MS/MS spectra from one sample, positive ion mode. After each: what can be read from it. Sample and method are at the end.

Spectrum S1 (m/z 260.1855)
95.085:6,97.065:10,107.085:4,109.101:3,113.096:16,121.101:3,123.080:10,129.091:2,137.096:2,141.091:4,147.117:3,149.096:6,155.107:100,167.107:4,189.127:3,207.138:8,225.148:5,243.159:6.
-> Composition C13H26NO4+; not identified further. Eluted at 328 s.
Fragment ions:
- 95.085 C7H11+ loss of C6H15NO4
- 97.065 C6H9O+ loss of C7H17NO3
- 107.085 C8H11+ loss of C5H15NO4
- 113.096 C7H13O+ loss of C6H13NO3
- 123.080 C8H11O+ loss of C5H15NO3
- 141.091 C8H13O2+ loss of C5H13NO2
- 149.096 C10H13O+ loss of C3H13NO3
- 155.107 C9H15O2+ loss of C4H11NO2
- 167.107 C10H15O2+ loss of C3H11NO2
- 207.138 C13H19O2+ loss of 2 H2O + NH3
- 225.148 C13H21O3+ loss of H2O + NH3
- 243.159 C13H23O4+ loss of NH3

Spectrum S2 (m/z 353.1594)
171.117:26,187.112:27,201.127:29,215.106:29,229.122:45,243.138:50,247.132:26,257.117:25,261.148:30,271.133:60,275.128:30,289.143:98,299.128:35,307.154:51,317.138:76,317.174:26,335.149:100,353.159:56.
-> C18H25O7+; most likely C18H24O7 as [M+H]+. No structure assigned. Eluted at 329 s.
Fragment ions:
- 171.117 C13H15+ loss of C5H10O7
- 187.112 C13H15O+ loss of C5H10O6
- 201.127 C14H17O+ loss of C4H8O6
- 215.106 C14H15O2+ loss of C4H10O5
- 229.122 C15H17O2+ loss of C3H8O5
- 243.138 C16H19O2+ loss of C2H6O5
- 247.132 C15H19O3+ loss of C3H6O4
- 257.117 C16H17O3+ loss of C2H8O4
- 261.148 C16H21O3+ loss of C2H4O4
- 271.133 C17H19O3+ loss of CH6O4
- 275.128 C16H19O4+ loss of C2H6O3
- 289.143 C17H21O4+ loss of CH2O2 + H2O
- 299.128 C18H19O4+ loss of 3 H2O
- 307.154 C17H23O5+ loss of CH2O2
- 317.138 C18H21O5+ loss of 2 H2O
- 335.149 C18H23O6+ loss of H2O
- 353.159 precursor

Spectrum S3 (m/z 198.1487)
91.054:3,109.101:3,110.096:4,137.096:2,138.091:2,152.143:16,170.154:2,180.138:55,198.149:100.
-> Composition C11H20NO2+; not identified further. Eluted at 329 s.
Fragment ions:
- 91.054 C7H7+ loss of C4H13NO2
- 109.101 C8H13+ loss of C3H7NO2
- 110.096 C7H12N+ loss of C4H8O2
- 152.143 C10H18N+ loss of CH2O2
- 170.154 C10H20NO+ loss of CO
- 180.138 C11H18NO+ loss of H2O
- 198.149 precursor

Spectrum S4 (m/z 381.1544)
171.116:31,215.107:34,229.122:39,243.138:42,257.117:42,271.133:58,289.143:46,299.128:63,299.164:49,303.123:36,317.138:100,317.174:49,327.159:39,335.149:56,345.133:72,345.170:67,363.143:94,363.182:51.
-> No confident match or formula. Eluted at 330 s.

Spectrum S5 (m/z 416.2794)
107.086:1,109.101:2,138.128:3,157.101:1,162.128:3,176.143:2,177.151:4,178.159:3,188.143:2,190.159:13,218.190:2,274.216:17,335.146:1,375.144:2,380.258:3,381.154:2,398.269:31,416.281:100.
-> C25H38NO4+; most likely C25H37NO4 as [M+H]+. No structure assigned. Eluted at 330 s.
Candidates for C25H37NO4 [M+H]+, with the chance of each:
- Phomacin C, CC1=CC2C=C(C)C(C)C3C(CC(C)C)NC(=O)C23C(=O)C=CC(O)CC(CO)C1 9%
- Cytochrysin B, CC1=CC2C=C(C)C(C)C3C(CC(C)C)NC(=O)C23OC(=O)C=CC(O)CC(C)C1 4%
- something else 87%
Fragment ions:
- 107.086 C8H11+
- 109.101 C8H13+
- 138.128 C9H16N+
- 157.101 C12H13+
- 162.128 C11H16N+
- 176.143 C12H18N+
- 177.151 C12H19N+•
- 178.159 C12H20N+
- 188.143 C13H18N+
- 190.159 C13H20N+
- 218.190 C15H24N+ loss of C10H14O4
- 274.216 C18H28NO+ loss of C7H10O3
- 380.258 C25H34NO2+ loss of 2 H2O
- 398.269 C25H36NO3+ loss of H2O
- 416.281 precursor

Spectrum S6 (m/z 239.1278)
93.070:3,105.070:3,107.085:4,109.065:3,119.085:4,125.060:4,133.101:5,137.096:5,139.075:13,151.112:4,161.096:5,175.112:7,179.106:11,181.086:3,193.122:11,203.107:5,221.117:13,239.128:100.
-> C13H19O4+; most likely C13H18O4 as [M+H]+. No structure assigned. Eluted at 332 s.
Fragment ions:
- 93.070 C7H9+ loss of C6H10O4
- 105.070 C8H9+ loss of C5H10O4
- 107.085 C8H11+ loss of C5H8O4
- 109.065 C7H9O+ loss of C6H10O3
- 119.085 C9H11+ loss of C4H8O4
- 125.060 C7H9O2+ loss of C6H10O2
- 133.101 C10H13+ loss of C3H6O4
- 137.096 C9H13O+ loss of C4H6O3
- 139.075 C8H11O2+ loss of C5H8O2
- 151.112 C10H15O+ loss of C3H4O3
- 161.096 C11H13O+ loss of C2H6O3
- 175.112 C12H15O+ loss of CH2O2 + H2O
- 179.106 C11H15O2+ loss of C2H4O2
- 181.086 C10H13O3+ loss of C3H6O
- 193.122 C12H17O2+ loss of CH2O2
- 203.107 C13H15O2+ loss of 2 H2O
- 221.117 C13H17O3+ loss of H2O
- 239.128 precursor

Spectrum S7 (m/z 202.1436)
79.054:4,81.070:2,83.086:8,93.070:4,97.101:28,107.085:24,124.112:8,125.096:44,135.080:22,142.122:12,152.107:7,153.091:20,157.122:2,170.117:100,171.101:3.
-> Composition C10H20NO3+; not identified further. Likely class: Fatty Acyls. Eluted at 333 s.
Fragment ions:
- 79.054 C6H7+ loss of C4H13NO3
- 83.086 C6H11+ loss of C4H9NO3
- 97.101 C7H13+ loss of C3H7NO3
- 107.085 C8H11+ loss of C2H9NO3
- 124.112 C8H14N+ loss of C2H6O3
- 125.096 C8H13O+ loss of C2H7NO2
- 135.080 C9H11O+ loss of CH9NO2
- 142.122 C8H16NO+ loss of C2H4O2
- 152.107 C9H14NO+ loss of CH6O2
- 153.091 C9H13O2+ loss of CH7NO
- 170.117 C9H16NO2+ loss of CH4O

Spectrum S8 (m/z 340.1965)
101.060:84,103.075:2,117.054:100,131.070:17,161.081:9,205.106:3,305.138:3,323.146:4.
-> C14H30NO8+; most likely C14H26O8 as [M+NH4]+. No structure assigned. Eluted at 334 s.
Candidates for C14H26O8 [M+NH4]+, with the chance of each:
- COC(=O)COCCOCCOCCOCCOCC(C)=O (in silico) 13%
- COC(=O)CCOCCOCCOCCOCCC(=O)OC 3%
- O=CCCOCCOCCOCCOCCOCCC(=O)O 3%
- something else 81%
Fragment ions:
- 101.060 C5H9O2+
- 117.054 C5H9O3+
- 131.070 C6H11O3+
- 161.081 C7H13O4+ loss of C7H17NO4

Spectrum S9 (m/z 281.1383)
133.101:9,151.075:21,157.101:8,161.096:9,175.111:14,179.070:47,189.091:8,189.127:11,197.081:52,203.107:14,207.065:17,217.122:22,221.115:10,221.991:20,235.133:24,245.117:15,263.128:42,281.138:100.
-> Formula only (level 4): C15H20O5, [M+H]+. Eluted at 335 s.
Fragment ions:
- 133.101 C10H13+ loss of C5H8O5
- 151.075 C9H11O2+ loss of C6H10O3
- 157.101 C12H13+ loss of C3H8O5
- 161.096 C11H13O+ loss of C4H8O4
- 175.111 C12H15O+ loss of C3H6O4
- 179.070 C10H11O3+ loss of C5H10O2
- 189.091 C12H13O2+ loss of C3H8O3
- 189.127 C13H17O+ loss of C2H4O4
- 197.081 C10H13O4+ loss of C5H8O
- 203.107 C13H15O2+ loss of C2H6O3
- 207.065 C11H11O4+ loss of C4H10O
- 217.122 C14H17O2+ loss of CH2O2 + H2O
- 235.133 C14H19O3+ loss of CH2O2
- 245.117 C15H17O3+ loss of 2 H2O
- 263.128 C15H19O4+ loss of H2O
- 281.138 precursor

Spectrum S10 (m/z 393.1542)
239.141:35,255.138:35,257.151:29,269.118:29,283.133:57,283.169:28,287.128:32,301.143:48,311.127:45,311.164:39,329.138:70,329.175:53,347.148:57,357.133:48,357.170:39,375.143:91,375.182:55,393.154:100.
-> Composition C20H25O8+; not identified further. Eluted at 335 s.
Fragment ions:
- 255.138 C17H19O2+ loss of C3H6O6
- 269.118 C17H17O3+ loss of C3H8O5
- 283.133 C18H19O3+ loss of C2H6O5
- 287.128 C17H19O4+ loss of C3H6O4
- 301.143 C18H21O4+ loss of C2H4O4
- 311.127 C19H19O4+ loss of CH6O4
- 329.138 C19H21O5+ loss of CH2O2 + H2O
- 347.148 C19H23O6+ loss of CH2O2
- 357.133 C20H21O6+ loss of 2 H2O
- 375.143 C20H23O7+ loss of H2O
- 393.154 precursor

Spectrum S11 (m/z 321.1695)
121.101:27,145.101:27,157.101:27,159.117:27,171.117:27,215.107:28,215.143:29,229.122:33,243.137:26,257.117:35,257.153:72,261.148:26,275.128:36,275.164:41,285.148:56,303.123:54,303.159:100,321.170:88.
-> Composition C18H25O5+; not identified further. Eluted at 337 s.
Fragment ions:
- 121.101 C9H13+
- 145.101 C11H13+ loss of C7H12O5
- 157.101 C12H13+ loss of C6H12O5
- 159.117 C12H15+ loss of C6H10O5
- 171.117 C13H15+ loss of C5H10O5
- 215.107 C14H15O2+ loss of C4H10O3
- 215.143 C15H19O+ loss of C3H6O4
- 229.122 C15H17O2+ loss of C3H8O3
- 243.137 C16H19O2+ loss of C2H6O3
- 257.117 C16H17O3+ loss of C2H8O2
- 257.153 C17H21O2+ loss of CH2O2 + H2O
- 261.148 C16H21O3+ loss of C2H4O2
- 275.128 C16H19O4+ loss of C2H6O
- 275.164 C17H23O3+ loss of CH2O2
- 285.148 C18H21O3+ loss of 2 H2O
- 303.159 C18H23O4+ loss of H2O
- 321.170 precursor

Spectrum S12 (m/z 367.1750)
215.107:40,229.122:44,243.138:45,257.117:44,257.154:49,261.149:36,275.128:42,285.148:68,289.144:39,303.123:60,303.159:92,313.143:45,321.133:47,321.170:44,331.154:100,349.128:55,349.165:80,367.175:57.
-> C19H27O7+; most likely C19H26O7 as [M+H]+. No structure assigned. Eluted at 337 s.
Fragment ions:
- 215.107 C14H15O2+ loss of C5H12O5
- 229.122 C15H17O2+ loss of C4H10O5
- 243.138 C16H19O2+ loss of C3H8O5
- 257.117 C16H17O3+ loss of C3H10O4
- 257.154 C17H21O2+ loss of C2H6O5
- 261.149 C16H21O3+ loss of C3H6O4
- 275.128 C16H19O4+ loss of C3H8O3
- 285.148 C18H21O3+ loss of CH6O4
- 289.144 C17H21O4+ loss of C2H6O3
- 303.123 C17H19O5+ loss of C2H8O2
- 303.159 C18H23O4+ loss of CH2O2 + H2O
- 313.143 C19H21O4+ loss of 3 H2O
- 321.133 C17H21O6+ loss of C2H6O
- 321.170 C18H25O5+ loss of CH2O2
- 331.154 C19H23O5+ loss of 2 H2O
- 349.165 C19H25O6+ loss of H2O
- 367.175 precursor

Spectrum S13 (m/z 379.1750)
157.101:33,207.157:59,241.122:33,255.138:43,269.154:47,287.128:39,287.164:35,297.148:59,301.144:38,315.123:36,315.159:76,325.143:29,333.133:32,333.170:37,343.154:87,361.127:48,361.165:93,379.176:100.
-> Composition C20H27O7+; not identified further. Eluted at 337 s.
Fragment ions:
- 157.101 C12H13+
- 241.122 C16H17O2+ loss of C4H10O5
- 255.138 C17H19O2+ loss of C3H8O5
- 269.154 C18H21O2+ loss of C2H6O5
- 287.128 C17H19O4+ loss of C3H8O3
- 287.164 C18H23O3+ loss of C2H4O4
- 297.148 C19H21O3+ loss of CH6O4
- 301.144 C18H21O4+ loss of C2H6O3
- 315.159 C19H23O4+ loss of CH2O2 + H2O
- 325.143 C20H21O4+ loss of 3 H2O
- 333.133 C18H21O6+ loss of C2H6O
- 333.170 C19H25O5+ loss of CH2O2
- 343.154 C20H23O5+ loss of 2 H2O
- 361.165 C20H25O6+ loss of H2O
- 379.176 precursor

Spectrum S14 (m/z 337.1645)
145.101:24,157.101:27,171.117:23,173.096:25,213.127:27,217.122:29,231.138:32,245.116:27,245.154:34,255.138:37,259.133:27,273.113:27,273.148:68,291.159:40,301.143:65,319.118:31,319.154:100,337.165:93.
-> Composition C18H25O6+; not identified further. Eluted at 338 s.
Fragment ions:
- 145.101 C11H13+ loss of C7H12O6
- 157.101 C12H13+ loss of C6H12O6
- 171.117 C13H15+ loss of C5H10O6
- 173.096 C12H13O+ loss of C6H12O5
- 213.127 C15H17O+ loss of C3H8O5
- 217.122 C14H17O2+ loss of C4H8O4
- 231.138 C15H19O2+ loss of C3H6O4
- 245.116 C15H17O3+ loss of C3H8O3
- 245.154 C16H21O2+ loss of C2H4O4
- 255.138 C17H19O2+ loss of CH6O4
- 259.133 C16H19O3+ loss of C2H6O3
- 273.113 C16H17O4+ loss of C2H8O2
- 273.148 C17H21O3+ loss of CH2O2 + H2O
- 291.159 C17H23O4+ loss of CH2O2
- 301.143 C18H21O4+ loss of 2 H2O
- 319.154 C18H23O5+ loss of H2O
- 337.165 precursor

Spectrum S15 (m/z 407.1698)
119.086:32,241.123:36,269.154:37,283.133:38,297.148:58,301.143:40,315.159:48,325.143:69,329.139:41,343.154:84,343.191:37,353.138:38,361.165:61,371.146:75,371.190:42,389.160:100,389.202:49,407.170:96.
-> Composition C21H27O8+; not identified further. Eluted at 338 s.
Fragment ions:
- 119.086 C9H11+
- 241.123 C16H17O2+ loss of C5H10O6
- 269.154 C18H21O2+ loss of C3H6O6
- 283.133 C18H19O3+ loss of C3H8O5
- 297.148 C19H21O3+ loss of C2H6O5
- 301.143 C18H21O4+ loss of C3H6O4
- 315.159 C19H23O4+ loss of C2H4O4
- 325.143 C20H21O4+ loss of CH6O4
- 343.154 C20H23O5+ loss of CH2O2 + H2O
- 353.138 C21H21O5+ loss of 3 H2O
- 361.165 C20H25O6+ loss of CH2O2
- 389.160 C21H25O7+ loss of H2O
- 407.170 precursor

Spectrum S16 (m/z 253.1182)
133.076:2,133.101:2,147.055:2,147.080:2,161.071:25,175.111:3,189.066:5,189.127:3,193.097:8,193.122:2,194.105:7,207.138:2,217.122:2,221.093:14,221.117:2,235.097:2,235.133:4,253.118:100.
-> C12H17N2O4+; most likely C12H16N2O4 as [M+H]+. No structure assigned. Eluted at 339 s.
Candidates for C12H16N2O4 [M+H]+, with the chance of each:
- methyl 3-[5-(3-methoxy-3-oxopropyl)pyrazin-2-yl]propanoate, COC(=O)CCc1cnc(CCC(=O)OC)cn1 11%
- something else 89%
Fragment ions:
- 133.076 C8H9N2+ loss of C4H8O4
- 133.101 C10H13+ loss of C2H4N2O4
- 147.055 C8H7N2O+ loss of C4H10O3
- 147.080 C10H11O+ loss of C2H6N2O3
- 161.071 C9H9N2O+ loss of C3H8O3
- 189.066 C10H9N2O2+ loss of C2H8O2
- 193.097 C10H13N2O2+ loss of C2H4O2
- 194.105 C10H14N2O2+•
- 221.093 C11H13N2O3+ loss of CH4O
- 253.118 precursor

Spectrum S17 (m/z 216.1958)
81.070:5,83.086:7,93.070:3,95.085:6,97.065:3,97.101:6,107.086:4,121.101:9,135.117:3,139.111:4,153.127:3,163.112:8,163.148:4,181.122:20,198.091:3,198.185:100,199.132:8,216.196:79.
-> Composition C12H26NO2+; not identified further. Eluted at 339 s.
Fragment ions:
- 81.070 C6H9+ loss of C6H17NO2
- 83.086 C6H11+ loss of C6H15NO2
- 95.085 C7H11+ loss of C5H15NO2
- 97.101 C7H13+ loss of C5H13NO2
- 107.086 C8H11+ loss of C4H15NO2
- 121.101 C9H13+ loss of C3H13NO2
- 163.148 C12H19+ loss of 2 H2O + NH3
- 198.185 C12H24NO+ loss of H2O
- 216.196 precursor

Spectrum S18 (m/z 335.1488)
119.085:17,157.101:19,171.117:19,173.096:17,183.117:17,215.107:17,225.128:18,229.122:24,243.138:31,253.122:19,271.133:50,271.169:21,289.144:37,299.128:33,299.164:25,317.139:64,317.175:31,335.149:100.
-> Composition C18H23O6+; not identified further. Eluted at 340 s.
Fragment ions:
- 119.085 C9H11+
- 157.101 C12H13+ loss of C6H10O6
- 171.117 C13H15+ loss of C5H8O6
- 173.096 C12H13O+ loss of C6H10O5
- 183.117 C14H15+ loss of C4H8O6
- 215.107 C14H15O2+ loss of C4H8O4
- 225.128 C16H17O+ loss of C2H6O5
- 229.122 C15H17O2+ loss of C3H6O4
- 243.138 C16H19O2+ loss of C2H4O4
- 253.122 C17H17O2+ loss of CH6O4
- 271.133 C17H19O3+ loss of CH2O2 + H2O
- 289.144 C17H21O4+ loss of CH2O2
- 299.128 C18H19O4+ loss of 2 H2O
- 317.139 C18H21O5+ loss of H2O
- 335.149 precursor

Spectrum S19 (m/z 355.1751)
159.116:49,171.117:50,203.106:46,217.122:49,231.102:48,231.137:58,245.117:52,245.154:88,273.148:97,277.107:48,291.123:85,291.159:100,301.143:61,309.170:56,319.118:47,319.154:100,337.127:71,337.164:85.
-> C18H27O7+; most likely C18H26O7 as [M+H]+. No structure assigned. Eluted at 341 s.
Fragment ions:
- 159.116 C12H15+ loss of C6H12O7
- 171.117 C13H15+ loss of C5H12O7
- 203.106 C13H15O2+ loss of C5H12O5
- 217.122 C14H17O2+ loss of C4H10O5
- 231.137 C15H19O2+ loss of C3H8O5
- 245.117 C15H17O3+ loss of C3H10O4
- 245.154 C16H21O2+ loss of C2H6O5
- 273.148 C17H21O3+ loss of CH6O4
- 277.107 C15H17O5+ loss of C3H10O2
- 291.123 C16H19O5+ loss of C2H8O2
- 291.159 C17H23O4+ loss of CH2O2 + H2O
- 301.143 C18H21O4+ loss of 3 H2O
- 309.170 C17H25O5+ loss of CH2O2
- 319.154 C18H23O5+ loss of 2 H2O
- 337.164 C18H25O6+ loss of H2O

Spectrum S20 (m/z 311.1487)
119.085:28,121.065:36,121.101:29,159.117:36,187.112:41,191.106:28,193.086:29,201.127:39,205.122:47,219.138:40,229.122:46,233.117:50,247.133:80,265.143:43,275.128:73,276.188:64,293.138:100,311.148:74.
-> C16H23O6+; most likely C16H22O6 as [M+H]+. No structure assigned. Eluted at 341 s.
Fragment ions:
- 119.085 C9H11+ loss of C7H12O6
- 121.065 C8H9O+ loss of C8H14O5
- 121.101 C9H13+ loss of C7H10O6
- 159.117 C12H15+ loss of C4H8O6
- 187.112 C13H15O+ loss of C3H8O5
- 191.106 C12H15O2+ loss of C4H8O4
- 193.086 C11H13O3+ loss of C5H10O3
- 201.127 C14H17O+ loss of C2H6O5
- 205.122 C13H17O2+ loss of C3H6O4
- 219.138 C14H19O2+ loss of C2H4O4
- 229.122 C15H17O2+ loss of CH6O4
- 233.117 C14H17O3+ loss of C2H6O3
- 247.133 C15H19O3+ loss of CH2O2 + H2O
- 265.143 C15H21O4+ loss of CH2O2
- 275.128 C16H19O4+ loss of 2 H2O
- 293.138 C16H21O5+ loss of H2O
- 311.148 precursor

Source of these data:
Source given for the study: environmental samples
Instrument: Q Exactive
Preparation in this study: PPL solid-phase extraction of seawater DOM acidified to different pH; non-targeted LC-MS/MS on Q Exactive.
Material: seawater dissolved organic matter
Setting: coastal pier, seawater
Extract: PPL solid-phase extraction at pH 5
Treatment: sample pH 5 before extraction
Data set: Non-targted LC-MS/MS of SIO Pier DOM samples pH-opti
